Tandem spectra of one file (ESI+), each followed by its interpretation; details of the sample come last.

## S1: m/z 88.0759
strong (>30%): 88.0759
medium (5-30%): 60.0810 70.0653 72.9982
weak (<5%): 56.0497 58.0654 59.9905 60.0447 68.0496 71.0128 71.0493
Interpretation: C4H10NO+; most likely C4H9NO as [M+H]+. No structure assigned. Elutes at 14.3 min.
Peak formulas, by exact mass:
m/z 56.0497 C3H6N+ (CH4O lost)
m/z 58.0654 C3H8N+ (CH2O lost)
m/z 60.0810 C3H10N+ (CO lost)
m/z 70.0653 C4H8N+ (H2O lost)
m/z 88.0759 precursor
Candidates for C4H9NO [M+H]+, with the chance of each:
2-(1-Aziridinyl)ethanol, OCCN1CC1: 16%
butanal oxime, CCCC=NO: 3%
N-propylformamide, CCCNC=O: 3%
other: 78%

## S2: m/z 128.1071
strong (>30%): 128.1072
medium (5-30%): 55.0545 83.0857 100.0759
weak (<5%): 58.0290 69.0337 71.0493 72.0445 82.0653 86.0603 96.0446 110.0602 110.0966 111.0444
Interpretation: Ion formula C7H14NO+; adduct and structure open. Elutes at 14.4 min.
Peak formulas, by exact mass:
m/z 55.0545 C4H7+ (C3H7NO lost)
m/z 58.0290 C2H4NO+ (C5H10 lost)
m/z 69.0337 C4H5O+ (C3H9N lost)
m/z 71.0493 C4H7O+ (C3H7N lost)
m/z 72.0445 C3H6NO+ (C4H8 lost)
m/z 82.0653 C5H8N+ (C2H6O lost)
m/z 83.0857 C6H11+ (CH3NO lost)
m/z 86.0603 C4H8NO+ (C3H6 lost)
m/z 100.0759 C5H10NO+ (C2H4 lost)
m/z 110.0966 C7H12N+ (H2O lost)
m/z 128.1072 precursor

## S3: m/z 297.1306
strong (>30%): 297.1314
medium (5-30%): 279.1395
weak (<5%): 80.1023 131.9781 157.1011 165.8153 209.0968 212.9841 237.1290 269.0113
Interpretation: No annotation. Elutes at 14.5 min.

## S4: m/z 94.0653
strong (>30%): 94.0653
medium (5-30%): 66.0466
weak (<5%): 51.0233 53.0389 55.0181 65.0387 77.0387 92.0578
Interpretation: Ion formula C6H8N+; adduct and structure open. Elutes at 14.3 min.
Peak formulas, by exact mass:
m/z 53.0389 C4H5+ (C2H3N lost)
m/z 65.0387 C5H5+ (CH3N lost)
m/z 77.0387 C6H5+ (NH3 lost)

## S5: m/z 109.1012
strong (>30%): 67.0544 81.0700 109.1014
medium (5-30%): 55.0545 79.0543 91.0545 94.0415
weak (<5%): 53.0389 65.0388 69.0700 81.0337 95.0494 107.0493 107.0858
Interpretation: Ion formula C8H13+; adduct and structure open. Elutes at 14.1 min.
Peak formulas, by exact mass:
m/z 55.0545 C4H7+ (C4H6 lost)
m/z 67.0544 C5H7+ (C3H6 lost)
m/z 69.0700 C5H9+ (C3H4 lost)
m/z 79.0543 C6H7+ (C2H6 lost)
m/z 81.0700 C6H9+ (C2H4 lost)
m/z 109.1014 precursor

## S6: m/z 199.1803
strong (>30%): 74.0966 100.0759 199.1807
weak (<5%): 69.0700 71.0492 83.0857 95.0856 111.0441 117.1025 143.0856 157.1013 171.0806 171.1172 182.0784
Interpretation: C11H23N2O+; most likely C11H22N2O as [M+H]+. No structure assigned. Class: Organic carbonic acids and derivatives. Elutes at 14.6 min.
Peak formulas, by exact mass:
m/z 74.0966 C4H12N+ (C7H11NO lost)
m/z 83.0857 C6H11+ (C5H12N2O lost)
m/z 100.0759 C5H10NO+ (C6H13N lost)
m/z 199.1807 precursor
Candidates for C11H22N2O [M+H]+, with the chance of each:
3-cyclohexyl-1,1-diethylurea, CCN(CC)C(=O)NC1CCCCC1: 20%
other: 80%

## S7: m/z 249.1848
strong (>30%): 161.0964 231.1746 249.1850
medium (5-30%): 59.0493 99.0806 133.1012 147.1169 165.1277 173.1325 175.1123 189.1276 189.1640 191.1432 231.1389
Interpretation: C16H25O2+; most likely C16H24O2 as [M+H]+. No structure assigned. Elutes at 14.2 min.
Peak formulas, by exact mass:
m/z 59.0493 C3H7O+ (C13H18O lost)
m/z 99.0806 C6H11O+ (C10H14O lost)
m/z 133.1012 C10H13+ (C6H12O2 lost)
m/z 147.1169 C11H15+ (C5H10O2 lost)
m/z 161.0964 C11H13O+ (C5H12O lost)
m/z 165.1277 C11H17O+ (C5H8O lost)
m/z 173.1325 C13H17+ (C3H8O2 lost)
m/z 175.1123 C12H15O+ (C4H10O lost)
m/z 189.1276 C13H17O+ (C3H8O lost)
m/z 189.1640 C14H21+ (C2H4O2 lost)
m/z 191.1432 C13H19O+ (C3H6O lost)
m/z 231.1746 C16H23O+ (H2O lost)
m/z 249.1850 precursor

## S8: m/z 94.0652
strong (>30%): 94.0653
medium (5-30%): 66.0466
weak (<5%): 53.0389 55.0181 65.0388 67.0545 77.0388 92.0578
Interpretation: Ion formula C6H8N+; adduct and structure open. Elutes at 14.6 min.
Peak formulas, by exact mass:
m/z 53.0389 C4H5+ (C2H3N lost)
m/z 65.0388 C5H5+ (CH3N lost)
m/z 77.0388 C6H5+ (NH3 lost)
m/z 94.0653 precursor

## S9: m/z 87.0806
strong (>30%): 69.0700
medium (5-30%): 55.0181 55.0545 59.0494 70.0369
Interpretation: C5H11O+; most likely C5H10O as [M+H]+. No structure assigned. Class: Organooxygen compounds. Elutes at 14.1 min.
Peak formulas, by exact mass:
m/z 55.0545 C4H7+ (CH4O lost)
m/z 59.0494 C3H7O+ (C2H4 lost)
m/z 69.0700 C5H9+ (H2O lost)
Candidates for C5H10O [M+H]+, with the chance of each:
Pentanal, CCCCC=O: 37%
Isovaleraldehyde, CC(C)CC=O: 7%
2-methylbutanal, CCC(C)C=O: 6%
2-methyl-3-buten-2-ol, C=CC(C)(C)O: 5%
other: 45%

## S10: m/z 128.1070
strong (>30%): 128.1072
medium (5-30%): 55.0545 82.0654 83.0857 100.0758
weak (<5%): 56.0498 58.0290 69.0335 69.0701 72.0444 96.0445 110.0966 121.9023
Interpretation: Ion formula C7H14NO+; adduct and structure open. Elutes at 14.2 min.
Peak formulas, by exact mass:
m/z 55.0545 C4H7+ (C3H7NO lost)
m/z 56.0498 C3H6N+ (C4H8O lost)
m/z 58.0290 C2H4NO+ (C5H10 lost)
m/z 69.0335 C4H5O+ (C3H9N lost)
m/z 69.0701 C5H9+ (C2H5NO lost)
m/z 72.0444 C3H6NO+ (C4H8 lost)
m/z 82.0654 C5H8N+ (C2H6O lost)
m/z 83.0857 C6H11+ (CH3NO lost)
m/z 100.0758 C5H10NO+ (C2H4 lost)
m/z 110.0966 C7H12N+ (H2O lost)
m/z 128.1072 precursor

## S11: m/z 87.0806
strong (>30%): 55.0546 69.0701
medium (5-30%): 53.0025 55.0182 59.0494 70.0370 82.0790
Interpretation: C5H11O+; most likely C5H10O as [M+H]+. No structure assigned. Elutes at 14.5 min.
Peak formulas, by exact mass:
m/z 55.0546 C4H7+ (CH4O lost)
m/z 59.0494 C3H7O+ (C2H4 lost)
m/z 69.0701 C5H9+ (H2O lost)
Candidates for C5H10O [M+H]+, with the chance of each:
Pentanal, CCCCC=O: 37%
Isovaleraldehyde, CC(C)CC=O: 7%
2-methylbutanal, CCC(C)C=O: 6%
2-methyl-3-buten-2-ol, C=CC(C)(C)O: 5%
other: 45%

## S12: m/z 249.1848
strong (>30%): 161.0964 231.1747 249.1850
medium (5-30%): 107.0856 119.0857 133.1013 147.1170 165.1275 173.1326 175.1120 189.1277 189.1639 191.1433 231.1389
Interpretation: C16H25O2+; most likely C16H24O2 as [M+H]+. No structure assigned. Elutes at 14.6 min.
Peak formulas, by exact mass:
m/z 107.0856 C8H11+ (C8H14O2 lost)
m/z 119.0857 C9H11+ (C7H14O2 lost)
m/z 133.1013 C10H13+ (C6H12O2 lost)
m/z 147.1170 C11H15+ (C5H10O2 lost)
m/z 161.0964 C11H13O+ (C5H12O lost)
m/z 165.1275 C11H17O+ (C5H8O lost)
m/z 173.1326 C13H17+ (C3H8O2 lost)
m/z 175.1120 C12H15O+ (C4H10O lost)
m/z 189.1277 C13H17O+ (C3H8O lost)
m/z 189.1639 C14H21+ (C2H4O2 lost)
m/z 191.1433 C13H19O+ (C3H6O lost)
m/z 231.1747 C16H23O+ (H2O lost)
m/z 249.1850 precursor

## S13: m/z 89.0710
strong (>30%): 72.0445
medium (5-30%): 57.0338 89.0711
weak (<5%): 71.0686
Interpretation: Ion formula C3H9N2O+; adduct and structure open. May be an in-source fragment. Elutes at 14.2 min.
Peak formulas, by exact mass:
m/z 72.0445 C3H6NO+ (NH3 lost)
m/z 89.0711 precursor

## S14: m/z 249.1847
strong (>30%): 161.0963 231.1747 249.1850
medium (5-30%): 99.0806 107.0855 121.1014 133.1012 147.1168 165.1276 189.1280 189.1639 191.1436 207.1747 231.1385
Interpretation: C16H25O2+; most likely C16H24O2 as [M+H]+. No structure assigned. Elutes at 14.4 min.
Peak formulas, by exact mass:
m/z 99.0806 C6H11O+ (C10H14O lost)
m/z 107.0855 C8H11+ (C8H14O2 lost)
m/z 121.1014 C9H13+ (C7H12O2 lost)
m/z 133.1012 C10H13+ (C6H12O2 lost)
m/z 147.1168 C11H15+ (C5H10O2 lost)
m/z 161.0963 C11H13O+ (C5H12O lost)
m/z 165.1276 C11H17O+ (C5H8O lost)
m/z 189.1280 C13H17O+ (C3H8O lost)
m/z 189.1639 C14H21+ (C2H4O2 lost)
m/z 191.1436 C13H19O+ (C3H6O lost)
m/z 207.1747 C14H23O+ (C2H2O lost)
m/z 231.1747 C16H23O+ (H2O lost)
m/z 249.1850 precursor

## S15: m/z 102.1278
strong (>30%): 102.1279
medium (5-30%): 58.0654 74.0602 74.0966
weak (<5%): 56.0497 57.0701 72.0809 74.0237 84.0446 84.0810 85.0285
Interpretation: C6H16N+; most likely C6H15N as [M+H]+. No structure assigned. Class: Organonitrogen compounds. Elutes at 14.6 min.
Peak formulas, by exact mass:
m/z 57.0701 C4H9+ (C2H7N lost)
m/z 58.0654 C3H8N+ (C3H8 lost)
m/z 72.0809 C4H10N+ (C2H6 lost)
m/z 74.0966 C4H12N+ (C2H4 lost)
m/z 102.1279 precursor
Candidates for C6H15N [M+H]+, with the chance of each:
Triethylamine, CCN(CC)CC: 56%
hexylamine, CCCCCCN: 4%
other: 40%

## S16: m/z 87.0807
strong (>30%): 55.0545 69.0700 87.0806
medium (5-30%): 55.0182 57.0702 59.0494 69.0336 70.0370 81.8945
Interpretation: C5H11O+; most likely C5H10O as [M+H]+. No structure assigned. Elutes at 14.3 min.
Peak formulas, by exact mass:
m/z 55.0545 C4H7+ (CH4O lost)
m/z 57.0702 C4H9+ (CH2O lost)
m/z 59.0494 C3H7O+ (C2H4 lost)
m/z 69.0700 C5H9+ (H2O lost)
m/z 87.0806 precursor
Candidates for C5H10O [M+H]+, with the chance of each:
Pentanal, CCCCC=O: 37%
Isovaleraldehyde, CC(C)CC=O: 7%
2-methylbutanal, CCC(C)C=O: 6%
2-methyl-3-buten-2-ol, C=CC(C)(C)O: 5%
other: 45%

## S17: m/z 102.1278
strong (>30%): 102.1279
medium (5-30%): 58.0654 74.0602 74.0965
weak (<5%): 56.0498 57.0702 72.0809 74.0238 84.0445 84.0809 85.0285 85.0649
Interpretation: C6H16N+; most likely C6H15N as [M+H]+. No structure assigned. Elutes at 14.2 min.
Peak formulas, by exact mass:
m/z 57.0702 C4H9+ (C2H7N lost)
m/z 58.0654 C3H8N+ (C3H8 lost)
m/z 72.0809 C4H10N+ (C2H6 lost)
m/z 74.0965 C4H12N+ (C2H4 lost)
m/z 102.1279 precursor
Candidates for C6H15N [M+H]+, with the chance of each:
Triethylamine, CCN(CC)CC: 55%
hexylamine, CCCCCCN: 4%
other: 41%

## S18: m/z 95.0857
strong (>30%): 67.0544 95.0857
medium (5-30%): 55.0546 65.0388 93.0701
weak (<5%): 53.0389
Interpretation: Ion formula C7H11+; adduct and structure open. Elutes at 14.1 min.
Peak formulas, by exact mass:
m/z 55.0546 C4H7+ (C3H4 lost)
m/z 65.0388 C5H5+ (C2H6 lost)
m/z 67.0544 C5H7+ (C2H4 lost)
m/z 95.0857 precursor

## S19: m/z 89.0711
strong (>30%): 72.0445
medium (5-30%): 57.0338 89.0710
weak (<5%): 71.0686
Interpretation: Ion formula C3H9N2O+; adduct and structure open. May be an in-source fragment. Elutes at 14.4 min.
Peak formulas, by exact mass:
m/z 72.0445 C3H6NO+ (NH3 lost)
m/z 89.0710 precursor

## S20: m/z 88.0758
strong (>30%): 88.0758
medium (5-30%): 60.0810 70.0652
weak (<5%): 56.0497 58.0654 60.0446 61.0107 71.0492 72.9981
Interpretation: C4H10NO+; most likely C4H9NO as [M+H]+. No structure assigned. Elutes at 14.4 min.
Peak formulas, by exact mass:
m/z 56.0497 C3H6N+ (CH4O lost)
m/z 58.0654 C3H8N+ (CH2O lost)
m/z 60.0810 C3H10N+ (CO lost)
m/z 70.0652 C4H8N+ (H2O lost)
m/z 71.0492 C4H7O+ (NH3 lost)
m/z 88.0758 precursor
Candidates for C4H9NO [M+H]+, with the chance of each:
2-methylazetidin-2-ol, CC1(O)CCN1: 4%
3-aminobut-3-en-2-ol, C=C(N)C(C)O: 4%
1-imino-2-methylpropan-2-ol, CC(C)(O)C=N: 3%
other: 89%

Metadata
Instrument: Q Exactive HF
Run details: material: river surface water; method: LC-HRMS Q Exactive HF, positive mode; setting: river, Luxembourg monitoring; extract: solid-phase extraction (HLB disk), acetonitrile/water 10:90
Study: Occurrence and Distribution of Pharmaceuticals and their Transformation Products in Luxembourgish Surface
